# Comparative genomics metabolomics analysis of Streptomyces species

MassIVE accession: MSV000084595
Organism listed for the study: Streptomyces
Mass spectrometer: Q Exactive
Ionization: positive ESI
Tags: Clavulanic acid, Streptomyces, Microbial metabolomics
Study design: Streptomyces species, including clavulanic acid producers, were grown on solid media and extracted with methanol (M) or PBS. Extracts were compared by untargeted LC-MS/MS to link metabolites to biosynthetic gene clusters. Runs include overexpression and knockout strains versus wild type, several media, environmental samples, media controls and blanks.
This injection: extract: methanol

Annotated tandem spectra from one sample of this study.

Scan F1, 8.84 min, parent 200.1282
81.0705 684 "C6H9+" / 95.0496 667 "C6H7O+" / 95.0860 1733 "C7H11+" / 96.0449 1076 "C5H6NO+" / 98.0969 1053 "C6H12N+" / 109.1016 7646 "C8H13+ loss of C2H5NO3" / 112.0760 823 "C6H10NO+ loss of C4H8O2" / 119.0858 1125 "C9H11+ loss of CH7NO3" / 137.0962 10000 "C9H13O+ loss of CH5NO2" / 147.0805 669 "C10H11O+ loss of 2 H2O + NH3" / 154.1227 7412 "C9H16NO+ loss of CH2O2" / 155.1067 1240 "C9H15O2+ loss of CH3NO" / 165.0911 8574 "C10H13O2+ loss of H2O + NH3" / 182.1177 722 "C10H16NO2+ loss of H2O"
Assignment: Ion C10H18NO3+, likely [M+H]+ of C10H17NO3; structure open.

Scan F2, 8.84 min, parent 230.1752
81.0705 3091 "C6H9+" / 85.0654 4539 "C5H9O+" / 93.0704 4099 "C7H9+" / 95.0860 3923 "C7H11+" / 107.0860 9048 "C8H11+" / 109.1016 6387 "C8H13+" / 112.0760 2952 / 113.0601 1890 "C6H9O2+" / 121.1015 10000 "C9H13+" / 123.1171 4329 "C9H15+" / 149.1326 8848 "C11H17+ loss of CH7NO3" / 167.1431 4270 "C11H19O+ loss of CH5NO2" / 177.1275 2532 "C12H17O+ loss of 2 H2O + NH3" / 195.1381 3264 "C12H19O2+ loss of H2O + NH3"
Assignment: Composition C12H24NO3+; not identified further.

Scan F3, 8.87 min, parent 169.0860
79.0549 2140 "C6H7+ loss of C3H6O3" / 83.0498 2306 "C5H7O+ loss of C4H6O2" / 83.0862 4053 "C6H11+ loss of C3H2O3" / 86.0607 2693 / 93.0705 6030 "C7H9+ loss of C2H4O3" / 97.0653 2551 "C6H9O+ loss of C3H4O2" / 99.0446 3662 "C5H7O2+ loss of C4H6O" / 107.0860 5991 "C8H11+ loss of CH2O3" / 111.0445 3518 "C6H7O2+ loss of C3H6O" / 111.0808 10000 "C7H11O+ loss of C2H2O2" / 125.0963 7808 "C8H13O+ loss of CO2" / 143.0858 2024 / 153.0911 3611 / 156.0935 1980
Assignment: Ion C9H13O3+, likely [M+H]+ of C9H12O3; structure open.

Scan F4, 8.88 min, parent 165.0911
79.0549 3079 "C6H7+ loss of C4H6O2" / 81.0705 3428 "C6H9+ loss of C4H4O2" / 84.9603 6997 / 93.0704 5049 "C7H9+ loss of C3H4O2" / 102.9707 2386 / 107.0859 10000 "C8H11+ loss of C2H2O2" / 109.0651 2751 "C7H9O+ loss of C3H4O" / 109.1015 2021 "C8H13+ loss of C2O2" / 120.9811 1873 / 121.0652 2861 "C8H9O+ loss of C2H4O" / 121.0844 7021 / 121.1014 7319 "C9H13+ loss of CO2" / 123.1170 3040 / 149.0962 3875
Assignment: Composition C10H13O2+; not identified further.

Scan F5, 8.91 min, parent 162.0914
80.0500 183 "C5H6N+ loss of C5H6O" / 84.0451 114 / 91.0547 161 "C7H7+ loss of C3H5NO" / 93.0704 173 "C7H9+ loss of C3H3NO" / 95.0497 130 "C6H7O+ loss of C4H5N" / 103.0546 113 / 117.0702 250 "C9H9+ loss of CH3NO" / 118.0654 196 "C8H8N+ loss of C2H4O" / 119.0732 234 / 120.0811 2998 "C8H10N+ loss of C2H2O" / 134.0966 1044 "C9H12N+ loss of CO" / 144.0808 671 "C10H10N+ loss of H2O" / 147.0680 193 / 162.0914 10000 "C10H12NO+ (precursor)"
Assignment: Composition C10H12NO+; not identified further.
